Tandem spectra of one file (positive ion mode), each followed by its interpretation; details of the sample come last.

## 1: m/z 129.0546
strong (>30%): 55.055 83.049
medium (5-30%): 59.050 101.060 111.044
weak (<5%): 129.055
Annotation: Ion C6H9O3+, likely [M+H]+ of C6H8O3; structure open. (p = 0.81). Elutes at 361 s.
Candidates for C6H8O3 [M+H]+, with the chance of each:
0.14 Oxepane-2,7-dione, O=C1CCCCC(=O)O1
0.86 none of these
Peaks:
129.055 precursor
111.044 C6H7O2+ (loss of H2O)
101.060 C5H9O2+ (loss of CO)
83.049 C5H7O+ (loss of CH2O2)
59.050 C3H7O+ (loss of C3H2O2)
55.055 C4H7+ (loss of C2H2O3)

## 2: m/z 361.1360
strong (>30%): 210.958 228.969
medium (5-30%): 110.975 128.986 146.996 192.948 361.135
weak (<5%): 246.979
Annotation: Not annotated. Elutes at 356 s.

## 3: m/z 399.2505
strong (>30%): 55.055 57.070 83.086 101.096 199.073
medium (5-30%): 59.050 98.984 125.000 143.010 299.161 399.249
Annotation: C18H39O7P, seen as [M+H]+; assigned to Tri(butoxyethyl)phosphate, CCCCOCCOP(=O)(OCCOCCCC)OCCOCCCC. (p = 0.97). Elutes at 395 s.
Candidates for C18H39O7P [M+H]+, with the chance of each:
0.97 Tri(butoxyethyl)phosphate, CCCCOCCOP(=O)(OCCOCCCC)OCCOCCCC
0.03 none of these
Peaks:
399.249 precursor
299.161 C12H28O6P+ from *OP(=O)(OCCOCCCC)OCCOCCCC
199.073 C6H16O5P+
143.010 C2H8O5P+
125.000 C2H6O4P+
101.096 C6H13O+ from *CCOCCCC
98.984 H4O4P+
83.086 C6H11+
59.050 C3H7O+
57.070 C4H9+ from *CCCC
55.055 C4H7+

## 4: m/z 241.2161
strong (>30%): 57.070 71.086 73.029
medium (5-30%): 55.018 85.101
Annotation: Composition C15H29O2+; not identified further. (p = 1.00). Elutes at 393 s.
Peaks:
85.101 C6H13+ (loss of C9H16O2)
73.029 C3H5O2+ (loss of C12H24)
71.086 C5H11+ (loss of C10H18O2)
57.070 C4H9+ (loss of C11H20O2)
55.018 C3H3O+ (loss of C12H26O)

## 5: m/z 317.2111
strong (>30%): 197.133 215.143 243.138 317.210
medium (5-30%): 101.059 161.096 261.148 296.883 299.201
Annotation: Composition C20H29O3+; not identified further. (p = 0.99). Elutes at 347 s.
Peaks:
317.210 precursor
299.201 C20H27O2+ (loss of H2O)
261.148 C16H21O3+ (loss of C4H8)
243.138 C16H19O2+ (loss of C4H10O)
215.143 C15H19O+ (loss of C5H10O2)
197.133 C15H17+ (loss of C5H12O3)
161.096 C11H13O+ (loss of C9H16O2)
101.059 C5H9O2+

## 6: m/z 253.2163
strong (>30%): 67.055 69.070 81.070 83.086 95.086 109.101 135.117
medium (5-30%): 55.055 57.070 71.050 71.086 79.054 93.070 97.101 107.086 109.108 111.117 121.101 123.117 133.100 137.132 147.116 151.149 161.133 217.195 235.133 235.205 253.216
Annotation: Composition C16H29O2+; not identified further. Class: Fatty Acyls. (p = 1.00). Elutes at 377 s.
Peaks:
253.216 precursor
235.205 C16H27O+ (loss of H2O)
217.195 C16H25+ (loss of 2 H2O)
151.149 C11H19+ (loss of C5H10O2)
137.132 C10H17+ (loss of C6H12O2)
135.117 C10H15+ (loss of C6H14O2)
133.100 C10H13+ (loss of C6H16O2)
123.117 C9H15+ (loss of C7H14O2)
121.101 C9H13+ (loss of C7H16O2)
111.117 C8H15+ (loss of C8H14O2)
109.101 C8H13+ (loss of C8H16O2)
107.086 C8H11+ (loss of C8H18O2)
97.101 C7H13+ (loss of C9H16O2)
95.086 C7H11+ (loss of C9H18O2)
93.070 C7H9+ (loss of C9H20O2)
83.086 C6H11+ (loss of C10H18O2)
81.070 C6H9+ (loss of C10H20O2)
79.054 C6H7+ (loss of C10H22O2)
71.086 C5H11+ (loss of C11H18O2)
71.050 C4H7O+ (loss of C12H22O)
69.070 C5H9+ (loss of C11H20O2)
67.055 C5H7+ (loss of C11H22O2)
57.070 C4H9+ (loss of C12H20O2)
55.055 C4H7+ (loss of C12H22O2)

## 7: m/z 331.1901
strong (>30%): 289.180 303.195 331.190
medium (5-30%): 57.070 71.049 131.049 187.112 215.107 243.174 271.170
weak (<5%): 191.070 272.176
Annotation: Composition C20H27O4+; not identified further. (p = 0.99). Elutes at 364 s.
Peaks:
331.190 precursor
303.195 C19H27O3+ (loss of CO)
289.180 C18H25O3+ (loss of C2H2O)
271.170 C18H23O2+ (loss of C2H4O2)
243.174 C17H23O+ (loss of C3H4O3)
215.107 C14H15O2+ (loss of C6H12O2)
191.070 C11H11O3+ (loss of C9H16O)
187.112 C13H15O+ (loss of C7H12O3)
131.049 C9H7O+
71.049 C4H7O+
57.070 C4H9+

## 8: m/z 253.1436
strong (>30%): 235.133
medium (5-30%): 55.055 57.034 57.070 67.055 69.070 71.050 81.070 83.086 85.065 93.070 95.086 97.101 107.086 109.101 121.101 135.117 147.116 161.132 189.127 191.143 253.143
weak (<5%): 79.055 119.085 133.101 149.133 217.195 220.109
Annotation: Ion C14H21O4+, likely [M+H]+ of C14H20O4; structure open. (p = 0.93). Elutes at 381 s.
Peaks:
253.143 precursor
235.133 C14H19O3+ (loss of H2O)
191.143 C13H19O+ (loss of CH2O3)
189.127 C13H17O+ (loss of CH2O2 + H2O)
161.132 C12H17+ (loss of C2H4O4)
149.133 C11H17+ (loss of C3H4O4)
147.116 C11H15+ (loss of C3H6O4)
135.117 C10H15+ (loss of C4H6O4)
133.101 C10H13+ (loss of C4H8O4)
121.101 C9H13+ (loss of C5H8O4)
119.085 C9H11+ (loss of C5H10O4)
109.101 C8H13+ (loss of C6H8O4)
107.086 C8H11+ (loss of C6H10O4)
97.101 C7H13+ (loss of C7H8O4)
95.086 C7H11+ (loss of C7H10O4)
93.070 C7H9+ (loss of C7H12O4)
85.065 C5H9O+ (loss of C9H12O3)
83.086 C6H11+ (loss of C8H10O4)
81.070 C6H9+ (loss of C8H12O4)
79.055 C6H7+ (loss of C8H14O4)
71.050 C4H7O+ (loss of C10H14O3)
69.070 C5H9+ (loss of C9H12O4)
67.055 C5H7+ (loss of C9H14O4)
57.070 C4H9+ (loss of C10H12O4)
57.034 C3H5O+ (loss of C11H16O3)
55.055 C4H7+ (loss of C10H14O4)

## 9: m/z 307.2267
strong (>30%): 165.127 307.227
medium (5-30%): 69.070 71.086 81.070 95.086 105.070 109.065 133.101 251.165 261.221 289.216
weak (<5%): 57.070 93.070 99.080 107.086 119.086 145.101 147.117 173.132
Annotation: Composition C19H31O3+; not identified further. (p = 1.00). Elutes at 369 s.
Candidates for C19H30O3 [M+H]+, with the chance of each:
0.17 9-(3-methyl-5-pentylfuran-2-yl)non-8-enoic acid, CCCCCc1cc(C)c(C=CCCCCCCC(=O)O)o1
0.83 none of these
Peaks:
307.227 precursor
289.216 C19H29O2+ (loss of H2O)
261.221 C18H29O+ (loss of CH2O2)
251.165 C15H23O3+ (loss of C4H8)
173.132 C13H17+ (loss of C6H14O3)
165.127 C11H17O+ (loss of C8H14O2)
147.117 C11H15+ (loss of C8H16O3)
145.101 C11H13+ (loss of C8H18O3)
133.101 C10H13+ (loss of C9H18O3)
119.086 C9H11+ (loss of C10H20O3)
109.065 C7H9O+ (loss of C12H22O2)
107.086 C8H11+
105.070 C8H9+
99.080 C6H11O+
95.086 C7H11+
93.070 C7H9+
81.070 C6H9+
71.086 C5H11+
69.070 C5H9+
57.070 C4H9+

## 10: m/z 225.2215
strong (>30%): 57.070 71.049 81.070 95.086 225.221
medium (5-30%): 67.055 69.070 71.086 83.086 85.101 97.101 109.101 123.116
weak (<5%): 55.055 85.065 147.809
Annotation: Composition C15H29O+; not identified further. (p = 1.00). Elutes at 417 s.
Peaks:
225.221 precursor
123.116 C9H15+ (loss of C6H14O)
109.101 C8H13+ (loss of C7H16O)
97.101 C7H13+ (loss of C8H16O)
95.086 C7H11+ (loss of C8H18O)
85.101 C6H13+ (loss of C9H16O)
85.065 C5H9O+ (loss of C10H20)
83.086 C6H11+ (loss of C9H18O)
81.070 C6H9+ (loss of C9H20O)
71.086 C5H11+ (loss of C10H18O)
71.049 C4H7O+ (loss of C11H22)
69.070 C5H9+ (loss of C10H20O)
67.055 C5H7+ (loss of C10H22O)
57.070 C4H9+ (loss of C11H20O)
55.055 C4H7+ (loss of C11H22O)

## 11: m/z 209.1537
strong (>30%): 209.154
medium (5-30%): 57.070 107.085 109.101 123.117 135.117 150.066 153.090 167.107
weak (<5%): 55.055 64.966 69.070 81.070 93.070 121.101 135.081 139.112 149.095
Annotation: Composition C13H21O2+; not identified further. (p = 0.99). Elutes at 342 s.
Peaks:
209.154 precursor
167.107 C10H15O2+ (loss of C3H6)
153.090 C9H13O2+ (loss of C4H8)
149.095 C10H13O+ (loss of C3H8O)
139.112 C9H15O+ (loss of C4H6O)
135.117 C10H15+ (loss of C3H6O2)
135.081 C9H11O+ (loss of C4H10O)
123.117 C9H15+ (loss of C4H6O2)
121.101 C9H13+ (loss of C4H8O2)
109.101 C8H13+ (loss of C5H8O2)
107.085 C8H11+ (loss of C5H10O2)
93.070 C7H9+ (loss of C6H12O2)
81.070 C6H9+ (loss of C7H12O2)
69.070 C5H9+ (loss of C8H12O2)
57.070 C4H9+ (loss of C9H12O2)
55.055 C4H7+ (loss of C9H14O2)

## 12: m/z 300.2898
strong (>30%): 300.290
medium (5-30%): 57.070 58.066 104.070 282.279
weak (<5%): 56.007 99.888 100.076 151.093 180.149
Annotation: Composition C18H38NO2+; not identified further. (p = 1.00). Elutes at 357 s.
Peaks:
300.290 precursor
282.279 C18H36NO+ (loss of H2O)
104.070 C4H10NO2+ (loss of C14H28)
100.076 C5H10NO+
58.066 C3H8N+
57.070 C4H9+

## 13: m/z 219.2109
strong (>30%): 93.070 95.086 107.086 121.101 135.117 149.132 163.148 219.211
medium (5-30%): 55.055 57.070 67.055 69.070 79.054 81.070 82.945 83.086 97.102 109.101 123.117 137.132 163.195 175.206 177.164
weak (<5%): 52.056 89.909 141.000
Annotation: Composition C16H27+; not identified further. (p = 1.00). Elutes at 370 s.
Peaks:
219.211 precursor
177.164 C13H21+ (loss of C3H6)
163.148 C12H19+ (loss of C4H8)
149.132 C11H17+ (loss of C5H10)
137.132 C10H17+ (loss of C6H10)
135.117 C10H15+ (loss of C6H12)
123.117 C9H15+ (loss of C7H12)
121.101 C9H13+ (loss of C7H14)
109.101 C8H13+ (loss of C8H14)
107.086 C8H11+ (loss of C8H16)
97.102 C7H13+ (loss of C9H14)
95.086 C7H11+ (loss of C9H16)
93.070 C7H9+ (loss of C9H18)
83.086 C6H11+ (loss of C10H16)
81.070 C6H9+ (loss of C10H18)
79.054 C6H7+ (loss of C10H20)
69.070 C5H9+ (loss of C11H18)
67.055 C5H7+ (loss of C11H20)
57.070 C4H9+ (loss of C12H18)
55.055 C4H7+ (loss of C12H20)

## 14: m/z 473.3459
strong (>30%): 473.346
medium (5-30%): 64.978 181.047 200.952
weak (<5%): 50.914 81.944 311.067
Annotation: Unknown. Elutes at 406 s.

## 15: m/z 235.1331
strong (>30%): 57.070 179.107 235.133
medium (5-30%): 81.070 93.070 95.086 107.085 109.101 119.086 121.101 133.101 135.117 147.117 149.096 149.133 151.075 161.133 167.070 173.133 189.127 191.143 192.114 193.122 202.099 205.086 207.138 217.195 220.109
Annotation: Composition C14H19O3+; not identified further. (p = 1.00). Elutes at 380 s.
Peaks:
235.133 precursor
220.109 C13H16O3+•
207.138 C13H19O2+ (loss of CO)
205.086 C12H13O3+ (loss of C2H6)
202.099 C13H14O2+•
193.122 C12H17O2+ (loss of C2H2O)
192.114 C12H16O2+•
191.143 C13H19O+ (loss of CO2)
189.127 C13H17O+ (loss of CH2O2)
179.107 C11H15O2+ (loss of C3H4O)
173.133 C13H17+ (loss of CH2O3)
167.070 C9H11O3+ (loss of C5H8)
161.133 C12H17+ (loss of C2H2O3)
151.075 C9H11O2+ (loss of C5H8O)
149.133 C11H17+ (loss of C3H2O3)
149.096 C10H13O+ (loss of C4H6O2)
147.117 C11H15+ (loss of C3H4O3)
135.117 C10H15+ (loss of C4H4O3)
133.101 C10H13+ (loss of C4H6O3)
121.101 C9H13+ (loss of C5H6O3)
119.086 C9H11+ (loss of C5H8O3)
109.101 C8H13+ (loss of C6H6O3)
107.085 C8H11+ (loss of C6H8O3)
95.086 C7H11+ (loss of C7H8O3)
93.070 C7H9+ (loss of C7H10O3)
81.070 C6H9+ (loss of C8H10O3)
57.070 C4H9+ (loss of C10H10O3)

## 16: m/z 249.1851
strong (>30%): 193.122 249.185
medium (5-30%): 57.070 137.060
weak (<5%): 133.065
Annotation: Composition C16H25O2+; not identified further. (p = 1.00). Elutes at 383 s.
Peaks:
249.185 precursor
193.122 C12H17O2+ (loss of C4H8)
137.060 C8H9O2+ (loss of C8H16)
133.065 C9H9O+ (loss of C7H16O)
57.070 C4H9+ (loss of C12H16O2)

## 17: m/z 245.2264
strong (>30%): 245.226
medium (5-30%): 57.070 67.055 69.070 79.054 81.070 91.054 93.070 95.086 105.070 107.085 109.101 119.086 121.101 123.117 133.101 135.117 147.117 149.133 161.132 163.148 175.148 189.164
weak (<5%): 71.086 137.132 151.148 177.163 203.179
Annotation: Composition C18H29+; not identified further. (p = 1.00). Elutes at 393 s.
Peaks:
245.226 precursor
203.179 C15H23+ (loss of C3H6)
189.164 C14H21+ (loss of C4H8)
177.163 C13H21+ (loss of C5H8)
175.148 C13H19+ (loss of C5H10)
163.148 C12H19+ (loss of C6H10)
161.132 C12H17+ (loss of C6H12)
151.148 C11H19+ (loss of C7H10)
149.133 C11H17+ (loss of C7H12)
147.117 C11H15+ (loss of C7H14)
137.132 C10H17+ (loss of C8H12)
135.117 C10H15+ (loss of C8H14)
133.101 C10H13+ (loss of C8H16)
123.117 C9H15+ (loss of C9H14)
121.101 C9H13+ (loss of C9H16)
119.086 C9H11+ (loss of C9H18)
109.101 C8H13+ (loss of C10H16)
107.085 C8H11+ (loss of C10H18)
105.070 C8H9+ (loss of C10H20)
95.086 C7H11+ (loss of C11H18)
93.070 C7H9+ (loss of C11H20)
91.054 C7H7+ (loss of C11H22)
81.070 C6H9+ (loss of C12H20)
79.054 C6H7+ (loss of C12H22)
71.086 C5H11+ (loss of C13H18)
69.070 C5H9+ (loss of C13H20)
67.055 C5H7+ (loss of C13H22)
57.070 C4H9+ (loss of C14H20)

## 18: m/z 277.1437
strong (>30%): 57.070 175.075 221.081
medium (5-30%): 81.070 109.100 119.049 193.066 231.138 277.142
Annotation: Composition C16H21O4+; not identified further. (p = 0.95). Elutes at 371 s.
Peaks:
277.142 precursor
231.138 C15H19O2+ (loss of CH2O2)
221.081 C12H13O4+ (loss of C4H8)
193.066 C14H9O+ (loss of C2H12O3)
175.075 C11H11O2+ (loss of C5H10O2)
119.049 C8H7O+ (loss of C8H14O3)
109.100 C8H13+ (loss of C8H8O4)
81.070 C6H9+ (loss of C10H12O4)
57.070 C4H9+

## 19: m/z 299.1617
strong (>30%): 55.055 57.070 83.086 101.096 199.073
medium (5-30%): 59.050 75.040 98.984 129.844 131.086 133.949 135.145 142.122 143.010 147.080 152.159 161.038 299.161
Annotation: Bis(2-butoxyethyl) hydrogen phosphate, C12H27O6P, [M+H]+, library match (level 2). SMILES CCCCOCCOP(=O)(O)OCCOCCCC. Elutes at 394 s.
Peaks:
299.161 precursor
199.073 C6H16O5P+ from *OP(=O)(O)OCCOCCCC
143.010 C2H8O5P+ (loss of C10H20O)
101.096 C6H13O+ from *CCOCCCC
98.984 H4O4P+
83.086 C6H11+
59.050 C3H7O+
57.070 C4H9+ from *CCCC
55.055 C4H7+

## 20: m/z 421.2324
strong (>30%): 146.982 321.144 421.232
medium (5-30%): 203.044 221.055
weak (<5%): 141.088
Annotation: Ion C18H39NaO7P+, likely [M+Na]+ of C18H39O7P; structure open. (p = 1.00). Elutes at 394 s.
Candidates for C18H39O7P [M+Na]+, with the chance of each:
0.17 Tri(butoxyethyl)phosphate, CCCCOCCOP(=O)(OCCOCCCC)OCCOCCCC
0.83 none of these
Peaks:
421.232 precursor
321.144 C12H27NaO6P+ (loss of C6H12O)
221.055 C6H15NaO5P+
203.044 C6H13NaO4P+
146.982 C2H5NaO4P+
141.088 C6H14NaO2+

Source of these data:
Source given for the study: environmental samples
MS platform: Q Exactive
Preparation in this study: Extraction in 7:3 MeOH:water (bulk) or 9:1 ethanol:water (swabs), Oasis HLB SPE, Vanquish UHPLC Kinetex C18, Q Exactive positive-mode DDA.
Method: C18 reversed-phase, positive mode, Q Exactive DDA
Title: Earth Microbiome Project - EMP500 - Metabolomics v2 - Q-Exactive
